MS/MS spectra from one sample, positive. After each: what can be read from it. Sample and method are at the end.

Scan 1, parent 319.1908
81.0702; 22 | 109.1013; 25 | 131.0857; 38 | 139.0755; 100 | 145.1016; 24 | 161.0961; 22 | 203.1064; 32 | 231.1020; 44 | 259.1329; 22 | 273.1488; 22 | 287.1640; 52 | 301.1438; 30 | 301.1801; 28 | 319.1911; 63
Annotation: Ion formula C19H27O4+; adduct and structure open. Confidence 1.00. Retention 7.2 min.
Fragment ions: 319.1911: precursor; 301.1801: C19H25O3+ (loss of H2O); 287.1640: C18H23O3+ (loss of CH4O); 273.1488: C17H21O3+ (loss of C2H6O); 259.1329: C16H19O3+ (loss of C3H8O); 231.1020: C14H15O3+ (loss of C5H12O); 203.1064: C13H15O2+; 161.0961: C11H13O+; 145.1016: C11H13+; 139.0755: C8H11O2+; 131.0857: C10H11+; 109.1013: C8H13+; 81.0702: C6H9+

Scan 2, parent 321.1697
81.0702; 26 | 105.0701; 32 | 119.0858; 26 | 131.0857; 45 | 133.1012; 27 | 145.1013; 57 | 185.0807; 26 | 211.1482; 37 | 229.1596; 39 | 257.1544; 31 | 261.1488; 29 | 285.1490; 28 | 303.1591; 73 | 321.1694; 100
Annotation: Ion formula C18H25O5+; adduct and structure open. Confidence 0.99. Retention 7.1 min.
Fragment ions: 321.1694: precursor; 303.1591: C18H23O4+ (loss of H2O); 285.1490: C18H21O3+ (loss of 2 H2O); 261.1488: C16H21O3+ (loss of C2H4O2); 257.1544: C17H21O2+ (loss of CH2O2 + H2O); 229.1596: C16H21O+ (loss of C2H4O4); 211.1482: C16H19+; 185.0807: C9H13O4+; 145.1013: C11H13+; 133.1012: C10H13+; 131.0857: C10H11+; 119.0858: C9H11+; 105.0701: C8H9+; 81.0702: C6H9+

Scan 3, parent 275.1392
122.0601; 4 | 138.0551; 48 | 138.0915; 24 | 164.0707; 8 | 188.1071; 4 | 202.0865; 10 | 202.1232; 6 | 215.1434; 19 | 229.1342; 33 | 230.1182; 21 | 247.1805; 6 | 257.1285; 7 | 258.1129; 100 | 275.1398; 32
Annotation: C15H19N2O3+; most likely C15H18N2O3 as [M+H]+. No structure assigned. Confidence 0.83. Retention 7.2 min.
Fragment ions: 275.1398: precursor; 258.1129: C15H16NO3+ (loss of NH3); 257.1285: C15H17N2O2+ (loss of H2O); 230.1182: C14H16NO2+ (loss of CH3NO); 229.1342: C14H17N2O+ (loss of CH2O2); 202.1232: C13H16NO+ (loss of C2H3NO2); 202.0865: C12H12NO2+ (loss of C3H7NO); 164.0707: C9H10NO2+; 138.0915: C8H12NO+; 138.0551: C7H8NO2+

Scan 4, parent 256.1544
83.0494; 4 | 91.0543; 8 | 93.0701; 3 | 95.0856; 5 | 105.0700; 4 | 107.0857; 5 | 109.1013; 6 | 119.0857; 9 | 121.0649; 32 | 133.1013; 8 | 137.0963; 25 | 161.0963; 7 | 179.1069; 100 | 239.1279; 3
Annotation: Ion formula C13H22NO4+; adduct and structure open. Confidence 1.00. Retention 7.0 min.
Fragment ions: 179.1069: C11H15O2+ (loss of C2H7NO2); 161.0963: C11H13O+ (loss of C2H9NO3); 137.0963: C9H13O+; 133.1013: C10H13+; 121.0649: C8H9O+; 119.0857: C9H11+; 109.1013: C8H13+; 107.0857: C8H11+; 95.0856: C7H11+; 91.0543: C7H7+; 83.0494: C5H7O+

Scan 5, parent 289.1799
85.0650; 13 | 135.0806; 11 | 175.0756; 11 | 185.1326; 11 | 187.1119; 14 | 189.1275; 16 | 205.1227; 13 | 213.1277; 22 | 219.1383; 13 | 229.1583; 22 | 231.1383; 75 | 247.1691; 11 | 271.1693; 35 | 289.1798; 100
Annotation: Ion formula C18H25O3+; adduct and structure open. Confidence 1.00. Retention 7.1 min.
Fragment ions: 289.1798: precursor; 271.1693: C18H23O2+ (loss of H2O); 247.1691: C16H23O2+ (loss of C2H2O); 231.1383: C15H19O2+ (loss of C3H6O); 229.1583: C16H21O+ (loss of C2H4O2); 219.1383: C14H19O2+ (loss of C4H6O); 213.1277: C15H17O+ (loss of C3H8O2); 205.1227: C13H17O2+ (loss of C5H8O); 189.1275: C13H17O+; 187.1119: C13H15O+; 185.1326: C14H17+; 175.0756: C11H11O2+; 135.0806: C9H11O+; 85.0650: C5H9O+

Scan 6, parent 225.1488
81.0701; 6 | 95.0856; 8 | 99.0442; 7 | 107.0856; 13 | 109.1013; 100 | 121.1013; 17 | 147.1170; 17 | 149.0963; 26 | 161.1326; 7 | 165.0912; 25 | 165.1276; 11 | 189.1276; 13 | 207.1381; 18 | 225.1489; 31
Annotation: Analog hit: 7-methylidene-10-oxo-4-propan-2-ylundec-5-enoic acid | C=C(C=CC(CCC(=O)O)C(C)C)CCC(C)=O | [M+H]+ | delta -28.0313 | -C2H4. Ion C13H21O3+, neutral C13H20O3. The scaffold is a hypothesis. Retention 7.0 min.
Fragment ions: 225.1489: precursor; 207.1381: C13H19O2+ (loss of H2O); 189.1276: C13H17O+ (loss of 2 H2O); 165.1276: C11H17O+ (loss of C2H4O2); 165.0912: C10H13O2+ (loss of C3H8O); 161.1326: C12H17+ (loss of CH2O2 + H2O); 149.0963: C10H13O+ (loss of C3H8O2); 147.1170: C11H15+ (loss of C2H6O3); 121.1013: C9H13+; 109.1013: C8H13+; 107.0856: C8H11+; 99.0442: C5H7O2+; 95.0856: C7H11+; 81.0701: C6H9+

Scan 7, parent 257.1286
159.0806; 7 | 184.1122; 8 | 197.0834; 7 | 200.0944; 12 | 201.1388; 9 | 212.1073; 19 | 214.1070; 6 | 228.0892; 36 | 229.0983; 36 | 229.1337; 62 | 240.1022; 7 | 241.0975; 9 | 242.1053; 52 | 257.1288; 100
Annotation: Ion formula C15H17N2O2+; adduct and structure open. Confidence 1.00. Retention 7.1 min.
Fragment ions: 257.1288: precursor; 242.1053: C14H14N2O2+•; 241.0975: C14H13N2O2+ (loss of CH4); 240.1022: C15H14NO2+ (loss of NH3); 229.1337: C14H17N2O+ (loss of CO); 229.0983: C13H13N2O2+ (loss of C2H4); 228.0892: C13H12N2O2+•; 212.1073: C14H14NO+ (loss of CH3NO); 201.1388: C13H17N2+ (loss of C2O2); 200.0944: C12H12N2O+•; 197.0834: C13H11NO+•; 184.1122: C13H14N+ (loss of C2H3NO2); 159.0806: C11H11O+ (loss of C4H6N2O)

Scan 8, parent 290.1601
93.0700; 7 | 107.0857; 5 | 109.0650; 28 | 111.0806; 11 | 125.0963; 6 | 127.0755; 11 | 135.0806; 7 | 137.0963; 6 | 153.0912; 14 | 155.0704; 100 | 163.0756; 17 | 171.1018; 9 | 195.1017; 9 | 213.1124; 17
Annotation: C13H24NO6+; most likely C13H20O6 as [M+NH4]+. No structure assigned. Confidence 0.97. Retention 7.1 min.
Fragment ions: 213.1124: C11H17O4+ (loss of C2H7NO2); 195.1017: C11H15O3+ (loss of C2H9NO3); 171.1018: C9H15O3+; 163.0756: C10H11O2+; 155.0704: C8H11O3+; 153.0912: C9H13O2+; 137.0963: C9H13O+; 135.0806: C9H11O+; 127.0755: C7H11O2+; 125.0963: C8H13O+; 111.0806: C7H11O+; 109.0650: C7H9O+; 107.0857: C8H11+; 93.0700: C7H9+

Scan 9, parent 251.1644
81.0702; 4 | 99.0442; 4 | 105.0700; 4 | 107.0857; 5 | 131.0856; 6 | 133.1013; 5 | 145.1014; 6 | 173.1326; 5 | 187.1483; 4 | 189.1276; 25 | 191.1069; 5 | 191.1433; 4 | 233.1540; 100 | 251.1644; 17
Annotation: C15H23O3+; most likely C15H22O3 as [M+H]+. No structure assigned. Confidence 0.96. Retention 7.0 min.
Fragment ions: 251.1644: precursor; 233.1540: C15H21O2+ (loss of H2O); 191.1433: C13H19O+ (loss of C2H4O2); 191.1069: C12H15O2+ (loss of C3H8O); 189.1276: C13H17O+ (loss of C2H6O2); 187.1483: C14H19+ (loss of CH2O2 + H2O); 173.1326: C13H17+ (loss of C2H6O3); 145.1014: C11H13+; 133.1013: C10H13+; 131.0856: C10H11+; 107.0857: C8H11+; 105.0700: C8H9+; 99.0442: C5H7O2+; 81.0702: C6H9+

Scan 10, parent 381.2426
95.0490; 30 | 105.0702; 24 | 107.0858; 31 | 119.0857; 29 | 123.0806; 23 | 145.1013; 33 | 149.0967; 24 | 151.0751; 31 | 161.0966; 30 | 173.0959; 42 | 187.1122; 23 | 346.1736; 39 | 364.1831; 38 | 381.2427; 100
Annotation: Ion formula C25H33O3+; adduct and structure open. Confidence 0.91. Retention 7.1 min.
Fragment ions: 381.2427: precursor; 187.1122: C13H15O+; 173.0959: C12H13O+; 161.0966: C11H13O+; 151.0751: C9H11O2+; 149.0967: C10H13O+; 145.1013: C11H13+; 123.0806: C8H11O+; 119.0857: C9H11+; 107.0858: C8H11+; 105.0702: C8H9+; 95.0490: C6H7O+

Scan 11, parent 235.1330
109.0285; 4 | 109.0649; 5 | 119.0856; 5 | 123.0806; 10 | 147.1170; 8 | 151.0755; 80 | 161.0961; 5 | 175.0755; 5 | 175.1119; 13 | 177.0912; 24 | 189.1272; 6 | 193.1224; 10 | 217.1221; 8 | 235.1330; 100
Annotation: Ion formula C14H19O3+; adduct and structure open. Confidence 1.00. Retention 7.1 min.
Fragment ions: 235.1330: precursor; 217.1221: C14H17O2+ (loss of H2O); 193.1224: C12H17O2+ (loss of C2H2O); 189.1272: C13H17O+ (loss of CH2O2); 177.0912: C11H13O2+ (loss of C3H6O); 175.1119: C12H15O+ (loss of C2H4O2); 175.0755: C11H11O2+ (loss of C3H8O); 161.0961: C11H13O+ (loss of C3H6O2); 151.0755: C9H11O2+ (loss of C5H8O); 147.1170: C11H15+ (loss of C3H4O3); 123.0806: C8H11O+; 119.0856: C9H11+; 109.0649: C7H9O+; 109.0285: C6H5O2+

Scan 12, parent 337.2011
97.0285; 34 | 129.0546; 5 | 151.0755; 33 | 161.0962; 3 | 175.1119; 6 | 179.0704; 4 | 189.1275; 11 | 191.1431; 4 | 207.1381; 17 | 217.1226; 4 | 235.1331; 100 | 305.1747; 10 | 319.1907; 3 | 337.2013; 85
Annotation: C19H29O5+; most likely C19H28O5 as [M+H]+. No structure assigned. Confidence 0.84. Retention 7.0 min.
Fragment ions: 337.2013: precursor; 305.1747: C18H25O4+ (loss of CH4O); 235.1331: C14H19O3+; 217.1226: C14H17O2+; 207.1381: C13H19O2+; 191.1431: C13H19O+; 189.1275: C13H17O+; 175.1119: C12H15O+; 151.0755: C9H11O2+; 129.0546: C6H9O3+; 97.0285: C5H5O2+

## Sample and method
Source given for the study: Ocean Environmental Samples
Instrument: Q Exactive
Run details: method: Q Exactive LC-MS
Project: 220420 PlumesBlooms EnvMetabOrbi
Keywords: Ocean
